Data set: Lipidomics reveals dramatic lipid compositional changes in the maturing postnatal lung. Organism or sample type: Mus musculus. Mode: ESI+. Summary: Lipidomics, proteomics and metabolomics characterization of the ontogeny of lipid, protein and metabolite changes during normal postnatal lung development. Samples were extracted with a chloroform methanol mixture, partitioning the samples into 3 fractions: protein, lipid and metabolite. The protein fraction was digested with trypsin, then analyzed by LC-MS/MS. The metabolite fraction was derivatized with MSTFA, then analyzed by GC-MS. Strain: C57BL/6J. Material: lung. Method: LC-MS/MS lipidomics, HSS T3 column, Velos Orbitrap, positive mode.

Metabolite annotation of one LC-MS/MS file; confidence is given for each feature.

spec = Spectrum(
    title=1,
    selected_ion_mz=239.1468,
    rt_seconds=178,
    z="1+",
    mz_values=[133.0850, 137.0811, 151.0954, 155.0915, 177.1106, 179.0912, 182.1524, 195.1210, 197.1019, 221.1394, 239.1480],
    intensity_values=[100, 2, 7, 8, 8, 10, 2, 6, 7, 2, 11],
    ann=["C6H13O3+ (piece *CCOCCOCCO)", "", "C6H15O4+ (piece *OCCOCCOCCO)", "", "C8H17O4+ (piece *CCOCCOCCOCCO)", "", "", "C8H19O5+", "", "", "C10H23O6+ (precursor)"]
)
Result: Best structure, with high confidence: pentaethylene glycol, OCCOCCOCCOCCOCCO (C10H22O6, [M+H]+). Likely class: Organooxygen compounds. (p = 0.91).
Candidates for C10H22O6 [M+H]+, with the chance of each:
pentaethylene glycol, OCCOCCOCCOCCOCCO, p=91%
none of these, p=9%

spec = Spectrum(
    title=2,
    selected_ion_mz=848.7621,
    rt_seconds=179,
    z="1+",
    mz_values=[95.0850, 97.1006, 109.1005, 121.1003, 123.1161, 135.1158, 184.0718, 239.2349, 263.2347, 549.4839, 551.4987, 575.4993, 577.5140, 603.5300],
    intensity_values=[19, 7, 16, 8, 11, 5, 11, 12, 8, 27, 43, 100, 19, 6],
    ann=["C7H11+", "C7H13+", "C8H13+", "C9H13+", "C9H15+", "C10H15+", "", "C16H31O+", "C18H31O+", "C35H65O4+", "C35H67O4+", "C37H67O4+", "C37H69O4+", "C39H71O4+"]
)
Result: [M+NH4]+ of TG 50:2, C53H98O6 (rule-based lipid annotation).

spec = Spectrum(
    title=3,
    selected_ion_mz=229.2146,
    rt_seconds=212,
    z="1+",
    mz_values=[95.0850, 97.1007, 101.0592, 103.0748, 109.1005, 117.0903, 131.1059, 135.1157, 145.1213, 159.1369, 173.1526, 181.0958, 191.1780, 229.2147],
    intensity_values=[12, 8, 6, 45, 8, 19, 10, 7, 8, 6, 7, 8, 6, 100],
    ann=["C7H11+", "C7H13+", "C5H9O2+", "C5H11O2+", "C8H13+", "C6H13O2+", "C7H15O2+", "", "C8H17O2+", "C9H19O2+", "C10H21O2+", "", "", "C14H29O2+ (precursor)"]
)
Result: Ion C14H29O2+, likely [M+H]+ of C14H28O2; structure open. Likely class: Fatty Acyls. (p = 0.97)

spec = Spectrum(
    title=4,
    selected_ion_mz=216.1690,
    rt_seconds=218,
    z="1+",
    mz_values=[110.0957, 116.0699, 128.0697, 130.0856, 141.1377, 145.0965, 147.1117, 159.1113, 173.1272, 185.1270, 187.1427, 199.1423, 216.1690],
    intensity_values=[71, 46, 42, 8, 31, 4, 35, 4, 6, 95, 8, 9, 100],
    ann=["C7H12N+", "C5H10NO2+", "C6H10NO2+", "C6H12NO2+", "C8H17N2+", "C6H13N2O2+", "C6H15N2O2+", "C7H15N2O2+", "C8H17N2O2+", "C9H17N2O2+", "C9H19N2O2+", "C10H19N2O2+", "C10H22N3O2+ (precursor)"]
)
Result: Ion C10H22N3O2+, likely [M+H]+ of C10H21N3O2; structure open. Likely class: Carboxylic acids and derivatives. (p = 0.82)

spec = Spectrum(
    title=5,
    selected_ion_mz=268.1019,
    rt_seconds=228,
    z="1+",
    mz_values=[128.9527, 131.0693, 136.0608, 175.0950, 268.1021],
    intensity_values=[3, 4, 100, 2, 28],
    ann=["", "C6H11O3+", "C5H6N5+", "", "C10H14N5O4+ (precursor)"]
)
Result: The ion is C10H14N5O4+. (p = 0.93).
Candidates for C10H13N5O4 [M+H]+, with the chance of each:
2-(6-aminopurin-9-yl)-5-methoxyoxolane-3,4-diol, COC1OC(n2cnc3c(N)ncnc32)C(O)C1O, p=11%
2-(hydroxymethyl)-5-(2-imino-1H-purin-9-yl)oxolane-3,4-diol, N=c1nc2c(c[nH]1)ncn2C1OC(CO)C(O)C1O, p=7%
Adenosine, Nc1ncnc2c1ncn2C1OC(CO)C(O)C1O, p=7%
none of these, p=75%

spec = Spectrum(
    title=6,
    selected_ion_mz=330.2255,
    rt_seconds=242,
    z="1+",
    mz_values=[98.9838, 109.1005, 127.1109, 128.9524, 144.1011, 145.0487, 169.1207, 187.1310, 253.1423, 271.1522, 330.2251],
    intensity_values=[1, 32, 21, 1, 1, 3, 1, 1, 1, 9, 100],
    ann=["", "C8H13+", "C8H15O+", "", "C7H14NO2+", "C6H9O4+", "", "", "", "C14H23O5+", "C17H32NO5+ (precursor)"]
)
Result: The ion is C17H32NO5+. (p = 0.96)

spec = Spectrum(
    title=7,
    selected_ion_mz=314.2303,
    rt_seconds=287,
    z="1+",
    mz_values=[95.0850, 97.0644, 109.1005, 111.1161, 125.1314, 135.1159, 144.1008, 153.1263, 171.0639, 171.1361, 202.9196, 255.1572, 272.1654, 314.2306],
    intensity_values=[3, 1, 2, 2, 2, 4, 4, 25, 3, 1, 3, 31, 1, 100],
    ann=["C7H11+", "", "C8H13+", "C8H15+", "C9H17+", "C10H15+", "C7H14NO2+", "C10H17O+", "C8H11O4+", "", "", "C14H23O4+", "", "C17H32NO4+ (precursor)"]
)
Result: The ion is C17H32NO4+. Likely class: Fatty Acyls. (p = 1.00)

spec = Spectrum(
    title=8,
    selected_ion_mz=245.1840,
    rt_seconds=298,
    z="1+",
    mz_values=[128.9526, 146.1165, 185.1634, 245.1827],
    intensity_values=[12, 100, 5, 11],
    ann=["", "C7H16NO2+", "C10H21N2O+", "C12H25N2O3+ (precursor)"]
)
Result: Ion C12H25N2O3+, likely [M+H]+ of C12H24N2O3; structure open. Likely class: Carboxylic acids and derivatives. (p = 0.98)

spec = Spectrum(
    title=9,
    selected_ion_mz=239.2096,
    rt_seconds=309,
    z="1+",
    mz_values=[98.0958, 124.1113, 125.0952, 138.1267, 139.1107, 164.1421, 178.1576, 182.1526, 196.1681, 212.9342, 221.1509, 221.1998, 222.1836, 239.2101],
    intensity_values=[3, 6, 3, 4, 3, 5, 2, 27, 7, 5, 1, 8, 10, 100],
    ann=["C6H12N+", "C8H14N+", "C8H13O+", "C9H16N+", "C9H15O+", "C11H18N+", "C12H20N+", "C11H20NO+", "C12H22NO+", "", "", "C14H25N2+", "C14H24NO+", "C14H27N2O+ (precursor)"]
)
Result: Ion C14H27N2O+, likely [M+H]+ of C14H26N2O; structure open. (p = 0.71)

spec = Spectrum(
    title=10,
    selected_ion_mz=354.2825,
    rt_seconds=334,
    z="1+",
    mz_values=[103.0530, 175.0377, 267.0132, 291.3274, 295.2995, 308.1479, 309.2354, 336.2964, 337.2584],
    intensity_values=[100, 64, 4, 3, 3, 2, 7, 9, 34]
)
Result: No annotation.

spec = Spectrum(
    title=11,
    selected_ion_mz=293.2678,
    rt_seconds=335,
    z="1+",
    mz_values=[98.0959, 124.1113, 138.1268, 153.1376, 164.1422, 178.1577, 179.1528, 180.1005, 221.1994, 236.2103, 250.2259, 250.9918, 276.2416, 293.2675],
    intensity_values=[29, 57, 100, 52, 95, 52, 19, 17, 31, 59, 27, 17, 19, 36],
    ann=["C6H12N+", "C8H14N+", "C9H16N+", "C9H17N2+", "C11H18N+", "C12H20N+", "C11H19N2+", "", "C14H25N2+", "C14H26N3+", "C15H28N3+", "", "C17H30N3+", "C17H33N4+ (precursor)"]
)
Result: Ion C17H33N4+, likely [M+H]+ of C17H32N4; structure open. (p = 0.95)

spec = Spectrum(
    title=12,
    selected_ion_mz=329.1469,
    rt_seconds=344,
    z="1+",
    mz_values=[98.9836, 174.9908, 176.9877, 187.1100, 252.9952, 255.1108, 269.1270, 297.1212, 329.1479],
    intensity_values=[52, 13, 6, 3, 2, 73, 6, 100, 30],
    ann=["", "", "", "", "", "C15H15N2O2+", "C16H17N2O2+", "C17H17N2O3+", "C18H21N2O4+ (precursor)"]
)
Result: Ion C18H21N2O4+, likely [M+H]+ of C18H20N2O4; structure open. (p = 0.92).
Candidates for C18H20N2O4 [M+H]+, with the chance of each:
C=CC1=C(C)C(=O)NC1=Cc1[nH]c(C=O)c(CCC(=O)OC)c1C, p=7%
CCC1=C2CCc3c([nH]c(C=O)c3CCC(=O)OC)C=C2NC1=O, p=7%
C=CC1=C(C)C(=Cc2[nH]c(C=O)c(CCC(=O)OC)c2C)NC1=O, p=7%
none of these, p=79%

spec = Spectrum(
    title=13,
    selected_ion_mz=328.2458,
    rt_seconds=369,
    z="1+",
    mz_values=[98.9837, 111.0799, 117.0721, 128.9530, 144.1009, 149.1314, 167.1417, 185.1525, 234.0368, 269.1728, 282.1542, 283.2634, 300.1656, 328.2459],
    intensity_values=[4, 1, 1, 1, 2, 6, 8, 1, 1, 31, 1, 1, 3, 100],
    ann=["", "", "", "", "C7H14NO2+", "C11H17+", "C11H19O+", "", "", "C15H25O4+", "", "", "", "C18H34NO4+ (precursor)"]
)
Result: The ion is C18H34NO4+. Likely class: Fatty Acyls. (p = 1.00)

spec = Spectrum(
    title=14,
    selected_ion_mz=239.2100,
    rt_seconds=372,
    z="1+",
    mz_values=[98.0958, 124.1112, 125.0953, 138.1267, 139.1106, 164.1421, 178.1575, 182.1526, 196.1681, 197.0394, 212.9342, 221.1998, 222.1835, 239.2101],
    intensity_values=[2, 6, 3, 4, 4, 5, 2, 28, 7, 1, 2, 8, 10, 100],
    ann=["C6H12N+", "C8H14N+", "C8H13O+", "C9H16N+", "C9H15O+", "C11H18N+", "C12H20N+", "C11H20NO+", "C12H22NO+", "", "", "C14H25N2+", "C14H24NO+", "C14H27N2O+ (precursor)"]
)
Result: Ion C14H27N2O+, likely [M+H]+ of C14H26N2O; structure open. (p = 0.72)

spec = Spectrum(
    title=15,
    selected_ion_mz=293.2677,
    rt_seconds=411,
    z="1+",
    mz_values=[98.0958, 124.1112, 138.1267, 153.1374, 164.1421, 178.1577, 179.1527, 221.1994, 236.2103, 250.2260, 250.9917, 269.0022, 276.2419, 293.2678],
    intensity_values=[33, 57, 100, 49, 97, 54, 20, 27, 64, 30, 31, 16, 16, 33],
    ann=["C6H12N+", "C8H14N+", "C9H16N+", "C9H17N2+", "C11H18N+", "C12H20N+", "C11H19N2+", "C14H25N2+", "C14H26N3+", "C15H28N3+", "", "", "C17H30N3+", "C17H33N4+ (precursor)"]
)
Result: Ion C17H33N4+, likely [M+H]+ of C17H32N4; structure open. (p = 0.95)

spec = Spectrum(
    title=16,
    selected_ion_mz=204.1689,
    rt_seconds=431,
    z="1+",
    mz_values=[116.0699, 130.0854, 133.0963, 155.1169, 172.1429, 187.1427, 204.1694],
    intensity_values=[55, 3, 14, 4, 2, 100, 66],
    ann=["C5H10NO2+", "", "C5H13N2O2+", "C8H15N2O+", "", "C9H19N2O2+", "C9H22N3O2+ (precursor)"]
)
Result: The ion is C9H22N3O2+. (p = 0.99).
Candidates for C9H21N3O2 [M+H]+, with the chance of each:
methyl N-[3-(4-aminobutylamino)propyl]carbamate, COC(=O)NCCCNCCCCN, p=10%
NCCCNCCCCNC(=O)CO (in silico), p=3%
methyl N-[4-(3-aminopropylamino)butyl]carbamate, COC(=O)NCCCCNCCCN (in silico), p=3%
none of these, p=84%

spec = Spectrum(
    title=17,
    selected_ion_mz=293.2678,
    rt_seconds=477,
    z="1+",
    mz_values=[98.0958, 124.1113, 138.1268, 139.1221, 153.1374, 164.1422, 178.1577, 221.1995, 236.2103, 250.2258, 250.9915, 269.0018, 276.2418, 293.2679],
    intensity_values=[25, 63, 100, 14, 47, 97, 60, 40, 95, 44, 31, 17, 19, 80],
    ann=["C6H12N+", "C8H14N+", "C9H16N+", "C8H15N2+", "C9H17N2+", "C11H18N+", "C12H20N+", "C14H25N2+", "C14H26N3+", "C15H28N3+", "", "", "C17H30N3+", "C17H33N4+ (precursor)"]
)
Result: Ion C17H33N4+, likely [M+H]+ of C17H32N4; structure open. (p = 0.95)

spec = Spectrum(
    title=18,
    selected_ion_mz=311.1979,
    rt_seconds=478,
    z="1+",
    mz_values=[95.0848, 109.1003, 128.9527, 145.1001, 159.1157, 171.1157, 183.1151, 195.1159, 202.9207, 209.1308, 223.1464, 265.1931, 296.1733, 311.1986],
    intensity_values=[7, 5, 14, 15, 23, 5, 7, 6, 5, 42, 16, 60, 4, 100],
    ann=["C7H11+", "C8H13+", "", "C11H13+", "C12H15+", "C13H15+", "C14H15+", "C15H15+", "", "C16H17+", "C17H19+", "C20H25+", "", "C21H27O2+ (precursor)"]
)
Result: The ion is C21H27O2+. (p = 1.00)

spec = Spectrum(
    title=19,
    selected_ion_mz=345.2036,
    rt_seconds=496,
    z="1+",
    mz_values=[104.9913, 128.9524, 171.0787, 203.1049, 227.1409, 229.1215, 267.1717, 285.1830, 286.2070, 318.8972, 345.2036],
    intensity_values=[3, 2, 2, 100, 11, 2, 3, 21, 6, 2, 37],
    ann=["", "", "", "C13H15O2+", "C16H19O+", "", "", "C19H25O2+", "", "", "C21H29O4+ (precursor)"]
)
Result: Ion C21H29O4+, likely [M+H]+ of C21H28O4; structure open. Likely class: Prenol lipids. (p = 0.98).
Candidates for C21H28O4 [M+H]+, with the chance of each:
Methyl 15-hydroxy-7-oxodehydroabietate, COC(=O)C1(C)CCCC2(C)c3ccc(C(C)(C)O)cc3C(=O)CC12, p=38%
COC(=O)C1(C)CCCC2(C)c3cc(OC)c(C(C)=O)cc3CCC12, p=27%
COC(=O)C1(C)CCCC2(C)c3cc(O)c(C(C)C)cc3C(=O)CC12, p=5%
none of these, p=30%

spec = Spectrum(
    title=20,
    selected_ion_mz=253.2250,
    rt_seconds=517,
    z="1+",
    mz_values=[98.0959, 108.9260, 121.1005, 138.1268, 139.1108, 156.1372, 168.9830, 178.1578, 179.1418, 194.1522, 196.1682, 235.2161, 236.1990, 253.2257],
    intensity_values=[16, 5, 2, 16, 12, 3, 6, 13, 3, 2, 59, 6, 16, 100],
    ann=["C6H12N+", "", "", "C9H16N+", "C9H15O+", "C9H18NO+", "", "C12H20N+", "C12H19O+", "", "C12H22NO+", "C15H27N2+", "C15H26NO+", "C15H29N2O+ (precursor)"]
)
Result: The ion is C15H29N2O+. (p = 0.99)
